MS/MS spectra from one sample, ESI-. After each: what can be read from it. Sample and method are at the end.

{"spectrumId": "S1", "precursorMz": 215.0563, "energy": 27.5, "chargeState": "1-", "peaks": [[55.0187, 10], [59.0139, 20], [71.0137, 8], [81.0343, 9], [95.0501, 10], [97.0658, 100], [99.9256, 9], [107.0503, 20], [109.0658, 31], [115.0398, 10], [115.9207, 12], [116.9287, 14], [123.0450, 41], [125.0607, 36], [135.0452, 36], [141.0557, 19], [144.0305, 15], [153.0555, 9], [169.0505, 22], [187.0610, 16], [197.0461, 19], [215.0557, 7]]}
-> Composition C9H11O6-; not identified further.
Peak assignments: 215.0557 C9H11O6- precursor | 197.0461 C9H9O5- (loss of H2O) | 187.0610 C8H11O5- (loss of CO) | 169.0505 C8H9O4- (loss of CH2O2) | 153.0555 C8H9O3- (loss of CH2O3) | 141.0557 C7H9O3- (loss of C2H2O3) | 135.0452 C8H7O2- (loss of CH4O4) | 125.0607 C7H9O2- (loss of C2H2O4) | 123.0450 C7H7O2- (loss of C2H4O4) | 115.0398 C5H7O3- | 109.0658 C7H9O- | 107.0503 C7H7O- | 97.0658 C6H9O- | 95.0501 C6H7O- | 81.0343 C5H5O- | 71.0137 C3H3O2- | 59.0139 C2H3O2- | 55.0187 C3H3O-

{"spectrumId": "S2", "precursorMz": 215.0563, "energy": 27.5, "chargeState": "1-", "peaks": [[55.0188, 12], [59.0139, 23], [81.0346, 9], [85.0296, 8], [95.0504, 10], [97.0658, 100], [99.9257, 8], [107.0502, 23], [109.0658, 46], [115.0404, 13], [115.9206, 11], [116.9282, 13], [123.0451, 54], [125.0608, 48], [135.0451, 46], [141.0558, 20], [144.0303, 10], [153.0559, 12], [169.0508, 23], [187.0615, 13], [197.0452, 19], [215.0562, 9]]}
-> Composition C9H11O6-; not identified further.
Peak assignments: 215.0562 C9H11O6- precursor | 197.0452 C9H9O5- (loss of H2O) | 187.0615 C8H11O5- (loss of CO) | 169.0508 C8H9O4- (loss of CH2O2) | 153.0559 C8H9O3- (loss of CH2O3) | 141.0558 C7H9O3- (loss of C2H2O3) | 135.0451 C8H7O2- (loss of CH4O4) | 125.0608 C7H9O2- (loss of C2H2O4) | 123.0451 C7H7O2- (loss of C2H4O4) | 115.0404 C5H7O3- | 109.0658 C7H9O- | 107.0502 C7H7O- | 97.0658 C6H9O- | 95.0504 C6H7O- | 85.0296 C4H5O2- | 81.0346 C5H5O- | 59.0139 C2H3O2- | 55.0188 C3H3O-

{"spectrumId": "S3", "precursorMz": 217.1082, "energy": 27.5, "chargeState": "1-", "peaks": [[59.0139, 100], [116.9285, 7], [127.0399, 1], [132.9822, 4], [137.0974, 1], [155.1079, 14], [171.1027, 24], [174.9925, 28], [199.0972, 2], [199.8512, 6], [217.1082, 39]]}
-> Composition C10H17O5-; not identified further.
Peak assignments: 217.1082 C10H17O5- precursor | 171.1027 C9H15O3- (loss of CH2O2) | 155.1079 C9H15O2- (loss of CH2O3) | 59.0139 C2H3O2-

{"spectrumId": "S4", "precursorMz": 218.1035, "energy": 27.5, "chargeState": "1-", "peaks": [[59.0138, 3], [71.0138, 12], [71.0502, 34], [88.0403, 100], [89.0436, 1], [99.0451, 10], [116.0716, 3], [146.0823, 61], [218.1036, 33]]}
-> [M-H]- of pantothenic acid (C9H17NO5); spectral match. CC(C)(CO)C(O)C(=O)NCCC(=O)O. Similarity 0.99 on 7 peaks.
Peak assignments: 218.1036 C9H16NO5- precursor | 146.0823 C6H12NO3- (loss of C3H4O2) | 116.0716 C5H10NO2- | 99.0451 C5H7O2- | 88.0403 C3H6NO2- | 71.0502 C4H7O- | 71.0138 C3H3O2- | 59.0138 C2H3O2- acetate or sugar cross-ring ion

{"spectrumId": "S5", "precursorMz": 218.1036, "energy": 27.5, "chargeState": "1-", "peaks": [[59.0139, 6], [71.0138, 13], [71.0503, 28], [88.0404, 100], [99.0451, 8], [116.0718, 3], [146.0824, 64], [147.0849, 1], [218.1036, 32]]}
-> Level 2: pantothenic acid | C9H17NO5 | [M-H]- | CC(C)(CO)C(O)C(=O)NCCC(=O)O Regioisomers cannot be ruled out by MS2. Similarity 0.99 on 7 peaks.
Peak assignments: 218.1036 C9H16NO5- precursor | 146.0824 C6H12NO3- (loss of C3H4O2) | 116.0718 C5H10NO2- | 99.0451 C5H7O2- | 88.0404 C3H6NO2- | 71.0503 C4H7O- | 71.0138 C3H3O2- | 59.0139 C2H3O2- acetate or sugar cross-ring ion

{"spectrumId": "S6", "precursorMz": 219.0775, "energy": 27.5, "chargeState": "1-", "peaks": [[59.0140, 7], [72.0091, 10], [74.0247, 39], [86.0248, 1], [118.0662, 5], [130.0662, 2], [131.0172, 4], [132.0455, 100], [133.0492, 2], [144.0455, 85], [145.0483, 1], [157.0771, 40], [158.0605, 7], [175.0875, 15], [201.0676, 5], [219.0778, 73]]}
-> Composition C11H11N2O3-; not identified further.
Peak assignments: 219.0778 C11H11N2O3- precursor | 201.0676 C11H9N2O2- (loss of H2O) | 175.0875 C10H11N2O- (loss of CO2) | 158.0605 C10H8NO- (loss of CH3NO2) | 157.0771 C10H9N2- (loss of CH2O3) | 144.0455 C9H6NO- (loss of C2H5NO2) | 132.0455 C8H6NO- (loss of C3H5NO2) | 118.0662 C8H8N- | 74.0247 C2H4NO2- | 72.0091 C2H2NO2- | 59.0140 C2H3O2-

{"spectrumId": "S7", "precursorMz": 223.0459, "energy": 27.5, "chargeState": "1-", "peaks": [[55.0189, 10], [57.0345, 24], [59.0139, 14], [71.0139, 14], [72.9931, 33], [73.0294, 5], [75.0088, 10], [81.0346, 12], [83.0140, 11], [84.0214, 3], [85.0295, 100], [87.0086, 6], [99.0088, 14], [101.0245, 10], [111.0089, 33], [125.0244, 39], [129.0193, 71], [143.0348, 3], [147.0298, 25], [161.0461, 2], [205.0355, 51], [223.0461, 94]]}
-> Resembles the [M-H]- spectrum of Glucoheptonic acid (O=C(O)C(O)C(O)C(O)C(O)C(O)CO, m/z 225.0616); the precursor differs by -H2. 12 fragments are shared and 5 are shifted. Likely C7H12O8, observed as [M-H]-. Treat the relationship as a lead only. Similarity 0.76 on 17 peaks.
Peak assignments: 223.0461 C7H11O8- precursor | 205.0355 C7H9O7- (loss of H2O) | 129.0193 C5H5O4- (loss of C2H6O4) | 111.0089 C5H3O3- | 101.0245 C4H5O3- | 99.0088 C4H3O3- | 87.0086 C3H3O3- | 85.0295 C4H5O2- | 83.0140 C4H3O2- | 75.0088 C2H3O3- | 73.0294 C3H5O2- | 72.9931 C2HO3- | 71.0139 C3H3O2- | 59.0139 C2H3O2- | 57.0345 C3H5O- | 55.0189 C3H3O-

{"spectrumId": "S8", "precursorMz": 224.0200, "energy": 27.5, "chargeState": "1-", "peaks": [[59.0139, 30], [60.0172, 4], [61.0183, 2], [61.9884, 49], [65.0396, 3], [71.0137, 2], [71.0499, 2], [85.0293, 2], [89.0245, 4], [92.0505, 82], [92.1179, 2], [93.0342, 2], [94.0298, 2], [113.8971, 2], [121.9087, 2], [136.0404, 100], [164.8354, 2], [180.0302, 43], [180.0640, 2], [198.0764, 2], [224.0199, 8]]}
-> Composition C9H6NO6-; not identified further.
Peak assignments: 224.0199 C9H6NO6- precursor | 180.0302 C8H6NO4- (loss of CO2) | 136.0404 C7H6NO2- (loss of C2O4) | 92.0505 C6H6N-

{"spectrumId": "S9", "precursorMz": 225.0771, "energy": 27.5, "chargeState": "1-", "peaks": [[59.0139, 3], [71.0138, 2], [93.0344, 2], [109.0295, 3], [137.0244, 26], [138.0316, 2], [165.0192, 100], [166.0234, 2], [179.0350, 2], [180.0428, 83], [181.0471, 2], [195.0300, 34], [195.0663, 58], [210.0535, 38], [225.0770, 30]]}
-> Likely formula C11H14O5 ([M-H]-, ion C11H13O5-). Class: Organooxygen compounds.
Possible structures for C11H14O5 [M-H]- (probability): COc1cc(C(=O)CCO)cc(OC)c1O: 0.16 | COc1cc(C(=O)CCO)cc(CO)c1O: 0.03 | 3-hydroxy-1-(2-hydroxy-4,5-dimethoxyphenyl)propan-1-one, COc1cc(O)c(C(=O)CCO)cc1OC: 0.03 | something else: 0.78
Peak assignments: 225.0770 C11H13O5- precursor | 210.0535 C10H10O5-• | 195.0663 C10H11O4- (loss of CH2O) | 195.0300 C9H7O5- (loss of C2H6) | 180.0428 C9H8O4-• | 165.0192 C8H5O4- (loss of C3H8O) | 137.0244 C7H5O3- (loss of C4H8O2)

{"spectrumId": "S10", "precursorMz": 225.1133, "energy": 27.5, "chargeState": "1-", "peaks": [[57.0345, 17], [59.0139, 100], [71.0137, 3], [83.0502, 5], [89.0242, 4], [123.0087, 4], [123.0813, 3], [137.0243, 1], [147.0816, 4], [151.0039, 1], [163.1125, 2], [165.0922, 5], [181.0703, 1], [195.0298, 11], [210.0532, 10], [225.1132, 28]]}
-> Likely formula C12H18O4 ([M-H]-, ion C12H17O4-).
Possible structures for C12H18O4 [M-H]- (probability): 12-hydroxyjasmonic acid, O=C(O)CC1CCC(=O)C1CC=CCCO: 0.40 | 4'-hydroxyjasmonic acid, CC(O)C=CCC1C(=O)CCC1CC(=O)O: 0.06 | something else: 0.54
Peak assignments: 225.1132 C12H17O4- precursor | 165.0922 C10H13O2- (loss of C2H4O2) | 89.0242 C3H5O3- | 83.0502 C5H7O- | 59.0139 C2H3O2- | 57.0345 C3H5O-

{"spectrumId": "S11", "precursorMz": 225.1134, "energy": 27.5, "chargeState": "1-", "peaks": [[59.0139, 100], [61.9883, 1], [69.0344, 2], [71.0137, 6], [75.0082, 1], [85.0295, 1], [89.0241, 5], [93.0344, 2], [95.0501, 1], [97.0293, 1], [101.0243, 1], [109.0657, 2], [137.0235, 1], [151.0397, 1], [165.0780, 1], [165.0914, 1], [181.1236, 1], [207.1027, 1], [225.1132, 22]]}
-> Likely formula C12H18O4 ([M-H]-, ion C12H17O4-).
Possible structures for C12H18O4 [M-H]- (probability): 12-hydroxyjasmonic acid, O=C(O)CC1CCC(=O)C1CC=CCCO: 0.41 | 4'-hydroxyjasmonic acid, CC(O)C=CCC1C(=O)CCC1CC(=O)O: 0.06 | something else: 0.53
Peak assignments: 225.1132 C12H17O4- precursor | 89.0241 C3H5O3- | 71.0137 C3H3O2- | 59.0139 C2H3O2-

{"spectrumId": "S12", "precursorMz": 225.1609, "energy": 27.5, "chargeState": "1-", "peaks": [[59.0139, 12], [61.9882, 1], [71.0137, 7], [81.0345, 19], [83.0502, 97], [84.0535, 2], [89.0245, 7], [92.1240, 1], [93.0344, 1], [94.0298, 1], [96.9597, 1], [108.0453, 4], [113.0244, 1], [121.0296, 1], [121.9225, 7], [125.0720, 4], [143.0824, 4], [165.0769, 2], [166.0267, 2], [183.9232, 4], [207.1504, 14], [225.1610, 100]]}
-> Likely formula C12H22N2O2 ([M-H]-, ion C12H21N2O2-).
Peak assignments: 225.1610 C12H21N2O2- precursor | 207.1504 C12H19N2O- (loss of H2O) | 143.0824 C6H11N2O2- (loss of C6H10) | 125.0720 C6H9N2O- | 83.0502 C5H7O- | 81.0345 C5H5O- | 71.0137 C3H3O2- | 59.0139 C2H3O2-

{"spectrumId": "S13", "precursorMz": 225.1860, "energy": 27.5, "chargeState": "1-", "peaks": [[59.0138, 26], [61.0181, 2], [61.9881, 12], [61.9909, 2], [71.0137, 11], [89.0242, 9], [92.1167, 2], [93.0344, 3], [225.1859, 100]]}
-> Composition C14H25O2-; not identified further.
Peak assignments: 225.1859 C14H25O2- precursor | 93.0344 C6H5O- | 71.0137 C3H3O2- | 59.0138 C2H3O2-

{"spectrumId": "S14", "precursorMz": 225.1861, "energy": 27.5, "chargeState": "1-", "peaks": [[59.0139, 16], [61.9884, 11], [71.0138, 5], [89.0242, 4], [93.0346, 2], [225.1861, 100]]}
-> Composition C14H25O2-; not identified further.
Peak assignments: 225.1861 C14H25O2- precursor | 93.0346 C6H5O- | 71.0138 C3H3O2- | 59.0139 C2H3O2-

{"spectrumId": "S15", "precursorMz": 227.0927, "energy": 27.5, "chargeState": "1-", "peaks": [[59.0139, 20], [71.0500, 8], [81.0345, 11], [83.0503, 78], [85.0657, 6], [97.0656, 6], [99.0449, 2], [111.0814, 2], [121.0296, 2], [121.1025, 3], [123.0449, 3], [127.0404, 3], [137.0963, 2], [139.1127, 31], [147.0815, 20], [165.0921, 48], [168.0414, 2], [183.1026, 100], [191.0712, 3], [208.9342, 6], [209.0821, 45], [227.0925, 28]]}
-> Likely formula C11H16O5 ([M-H]-, ion C11H15O5-).
Peak assignments: 227.0925 C11H15O5- precursor | 209.0821 C11H13O4- (loss of H2O) | 183.1026 C10H15O3- (loss of CO2) | 165.0921 C10H13O2- (loss of CH2O3) | 147.0815 C10H11O- (loss of CH4O4) | 139.1127 C9H15O- (loss of C2O4) | 97.0656 C6H9O- | 85.0657 C5H9O- | 83.0503 C5H7O- | 81.0345 C5H5O- | 71.0500 C4H7O- | 59.0139 C2H3O2-

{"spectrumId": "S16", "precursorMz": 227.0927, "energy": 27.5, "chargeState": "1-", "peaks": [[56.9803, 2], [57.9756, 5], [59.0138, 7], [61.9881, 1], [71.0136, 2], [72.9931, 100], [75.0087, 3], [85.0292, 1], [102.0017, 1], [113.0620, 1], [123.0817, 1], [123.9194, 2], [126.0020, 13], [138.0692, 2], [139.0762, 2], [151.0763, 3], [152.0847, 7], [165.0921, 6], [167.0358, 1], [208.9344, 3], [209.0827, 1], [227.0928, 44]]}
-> Likely formula C11H16O5 ([M-H]-, ion C11H15O5-).
Possible structures for C11H16O5 [M-H]- (probability): CC1=CC(=O)CC(C)(C)C1(O)C(O)C(=O)O (in silico): 0.15 | something else: 0.85
Peak assignments: 227.0928 C11H15O5- precursor | 165.0921 C10H13O2- (loss of CH2O3) | 72.9931 C2HO3- | 59.0138 C2H3O2-

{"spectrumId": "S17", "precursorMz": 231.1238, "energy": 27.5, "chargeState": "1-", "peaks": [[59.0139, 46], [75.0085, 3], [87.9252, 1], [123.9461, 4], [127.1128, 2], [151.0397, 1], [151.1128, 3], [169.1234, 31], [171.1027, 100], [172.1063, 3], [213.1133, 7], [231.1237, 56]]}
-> Composition C11H19O5-; not identified further.
Peak assignments: 231.1237 C11H19O5- precursor | 213.1133 C11H17O4- (loss of H2O) | 171.1027 C9H15O3- (loss of C2H4O2) | 169.1234 C10H17O2- (loss of CH2O3) | 59.0139 C2H3O2-

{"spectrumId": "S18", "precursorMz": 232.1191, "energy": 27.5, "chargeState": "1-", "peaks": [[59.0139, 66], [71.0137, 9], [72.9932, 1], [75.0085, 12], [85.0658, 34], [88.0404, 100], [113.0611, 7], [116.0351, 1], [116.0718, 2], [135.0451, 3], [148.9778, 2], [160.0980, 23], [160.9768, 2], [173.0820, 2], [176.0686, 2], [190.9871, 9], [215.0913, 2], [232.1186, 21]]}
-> Composition C10H18NO5-; not identified further.
Peak assignments: 232.1186 C10H18NO5- precursor | 160.0980 C7H14NO3- (loss of C3H4O2) | 113.0611 C6H9O2- | 88.0404 C3H6NO2- | 85.0658 C5H9O- | 75.0085 C2H3O3- | 71.0137 C3H3O2- | 59.0139 C2H3O2-

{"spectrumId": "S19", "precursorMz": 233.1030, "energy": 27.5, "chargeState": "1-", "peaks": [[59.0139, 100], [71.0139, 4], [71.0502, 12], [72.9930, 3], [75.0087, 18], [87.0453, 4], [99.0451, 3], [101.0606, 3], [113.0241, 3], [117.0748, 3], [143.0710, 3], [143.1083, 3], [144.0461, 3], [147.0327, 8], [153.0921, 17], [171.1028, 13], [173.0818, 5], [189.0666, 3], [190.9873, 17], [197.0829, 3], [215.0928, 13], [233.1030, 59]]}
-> Likely formula C10H18O6 ([M-H]-, ion C10H17O6-).
Peak assignments: 233.1030 C10H17O6- precursor | 215.0928 C10H15O5- (loss of H2O) | 173.0818 C8H13O4- (loss of C2H4O2) | 171.1028 C9H15O3- (loss of CH2O3) | 153.0921 C9H13O2- (loss of CH4O4) | 75.0087 C2H3O3- | 71.0502 C4H7O- | 59.0139 C2H3O2-

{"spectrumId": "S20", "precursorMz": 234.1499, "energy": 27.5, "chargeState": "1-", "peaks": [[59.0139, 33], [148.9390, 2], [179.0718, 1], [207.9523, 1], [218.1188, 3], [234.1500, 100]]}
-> Likely formula C14H21NO2 ([M-H]-, ion C14H20NO2-).
Possible structures for C14H21NO2 [M-H]- (probability): 2,6-ditert-butyl-4-nitrosophenol, CC(C)(C)c1cc(N=O)cc(C(C)(C)C)c1O: 0.20 | something else: 0.80
Peak assignments: 234.1500 C14H20NO2- precursor | 218.1188 C13H16NO2- (loss of CH4) | 59.0139 C2H3O2-

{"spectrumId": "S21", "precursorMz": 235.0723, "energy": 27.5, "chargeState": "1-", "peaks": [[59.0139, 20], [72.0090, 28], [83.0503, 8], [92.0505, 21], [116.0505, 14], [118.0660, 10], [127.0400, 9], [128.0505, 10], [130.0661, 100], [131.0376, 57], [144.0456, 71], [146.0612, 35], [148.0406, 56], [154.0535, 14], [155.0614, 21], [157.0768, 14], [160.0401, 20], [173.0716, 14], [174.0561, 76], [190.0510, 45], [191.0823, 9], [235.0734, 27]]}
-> Likely formula C11H12N2O4 ([M-H]-, ion C11H11N2O4-).
Possible structures for C11H12N2O4 [M-H]- (probability): Formylkynurenine, NC(CC(=O)c1ccccc1NC=O)C(=O)O: 0.04 | NC(CC12OOC1Nc1ccccc12)C(=O)O: 0.04 | 3-(3-hydroxy-2-oxo-2,3-dihydro-1H-indol-3-yl)-alanine, NC(CC1(O)C(=O)Nc2ccccc21)C(=O)O: 0.03 | something else: 0.89
Peak assignments: 235.0734 C11H11N2O4- precursor | 191.0823 C10H11N2O2- (loss of CO2) | 190.0510 C10H8NO3- (loss of CH3NO) | 174.0561 C10H8NO2- (loss of CH3NO2) | 173.0716 C10H9N2O- (loss of CH2O3) | 160.0401 C9H6NO2- (loss of C2H5NO2) | 157.0768 C10H9N2- (loss of CH2O4) | 155.0614 C10H7N2- (loss of CH4O4) | 154.0535 C10H6N2-• | 148.0406 C8H6NO2- (loss of C3H5NO2) | 146.0612 C9H8NO- (loss of C2H3NO3) | 144.0456 C9H6NO- (loss of C2H5NO3) | 131.0376 C8H5NO-• | 130.0661 C9H8N- | 128.0505 C9H6N- | 127.0400 C6H7O3- | 118.0660 C8H8N- | 116.0505 C8H6N- | 92.0505 C6H6N- | 83.0503 C5H7O- | 72.0090 C2H2NO2- | 59.0139 C2H3O2-

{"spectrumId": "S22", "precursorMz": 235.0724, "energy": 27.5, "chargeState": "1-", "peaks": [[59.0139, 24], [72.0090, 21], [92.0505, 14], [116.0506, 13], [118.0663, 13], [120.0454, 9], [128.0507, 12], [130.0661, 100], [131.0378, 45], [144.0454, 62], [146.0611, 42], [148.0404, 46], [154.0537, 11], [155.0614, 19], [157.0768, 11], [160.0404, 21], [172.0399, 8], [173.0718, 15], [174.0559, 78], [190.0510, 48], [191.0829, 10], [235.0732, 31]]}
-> Likely formula C11H12N2O4 ([M-H]-, ion C11H11N2O4-).
Possible structures for C11H12N2O4 [M-H]- (probability): Formylkynurenine, NC(CC(=O)c1ccccc1NC=O)C(=O)O: 0.04 | NC(CC12OOC1Nc1ccccc12)C(=O)O: 0.04 | 3-(3-hydroxy-2-oxo-2,3-dihydro-1H-indol-3-yl)-alanine, NC(CC1(O)C(=O)Nc2ccccc21)C(=O)O: 0.03 | something else: 0.89
Peak assignments: 235.0732 C11H11N2O4- precursor | 191.0829 C10H11N2O2- (loss of CO2) | 190.0510 C10H8NO3- (loss of CH3NO) | 174.0559 C10H8NO2- (loss of CH3NO2) | 173.0718 C10H9N2O- (loss of CH2O3) | 172.0399 C10H6NO2- (loss of CH5NO2) | 160.0404 C9H6NO2- (loss of C2H5NO2) | 157.0768 C10H9N2- (loss of CH2O4) | 155.0614 C10H7N2- (loss of CH4O4) | 154.0537 C10H6N2-• | 148.0404 C8H6NO2- (loss of C3H5NO2) | 146.0611 C9H8NO- (loss of C2H3NO3) | 144.0454 C9H6NO- (loss of C2H5NO3) | 131.0378 C8H5NO-• | 130.0661 C9H8N- | 128.0507 C9H6N- | 120.0454 C7H6NO- | 118.0663 C8H8N- | 116.0506 C8H6N- | 92.0505 C6H6N- | 72.0090 C2H2NO2- | 59.0139 C2H3O2-

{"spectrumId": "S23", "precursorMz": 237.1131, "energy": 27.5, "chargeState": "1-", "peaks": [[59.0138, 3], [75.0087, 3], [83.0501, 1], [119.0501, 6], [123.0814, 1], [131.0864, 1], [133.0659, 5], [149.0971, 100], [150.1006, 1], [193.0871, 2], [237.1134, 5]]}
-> Composition C13H17O4-; not identified further.
Peak assignments: 237.1134 C13H17O4- precursor | 149.0971 C10H13O- (loss of C3H4O3) | 133.0659 C9H9O- | 119.0501 C8H7O-

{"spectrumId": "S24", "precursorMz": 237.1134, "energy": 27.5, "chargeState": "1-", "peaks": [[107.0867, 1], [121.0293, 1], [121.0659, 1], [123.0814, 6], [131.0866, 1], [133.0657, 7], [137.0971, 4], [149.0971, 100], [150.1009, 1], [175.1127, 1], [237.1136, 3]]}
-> Composition C13H17O4-; not identified further.
Peak assignments: 237.1136 C13H17O4- precursor | 149.0971 C10H13O- (loss of C3H4O3) | 133.0657 C9H9O- | 123.0814 C8H11O-

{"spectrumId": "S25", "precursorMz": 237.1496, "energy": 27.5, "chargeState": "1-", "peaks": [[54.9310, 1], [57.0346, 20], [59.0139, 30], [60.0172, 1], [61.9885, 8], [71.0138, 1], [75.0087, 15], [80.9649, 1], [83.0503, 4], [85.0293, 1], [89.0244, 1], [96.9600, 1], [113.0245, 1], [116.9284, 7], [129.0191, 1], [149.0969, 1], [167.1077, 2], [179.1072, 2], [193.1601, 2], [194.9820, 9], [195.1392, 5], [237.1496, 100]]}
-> Composition C14H21O3-; not identified further.
Peak assignments: 237.1496 C14H21O3- precursor | 195.1392 C12H19O2- (loss of C2H2O) | 193.1601 C13H21O- (loss of CO2) | 179.1072 C11H15O2- (loss of C3H6O) | 167.1077 C10H15O2- (loss of C4H6O) | 113.0245 C5H5O3- | 89.0244 C3H5O3- | 83.0503 C5H7O- | 75.0087 C2H3O3- | 71.0138 C3H3O2- | 59.0139 C2H3O2- | 57.0346 C3H5O-

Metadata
Study organism: Triticum aestivum
MS platform: Q Exactive
Project: Reference metabolome of Triticum aestivum, several tissues, redundant spectra removed
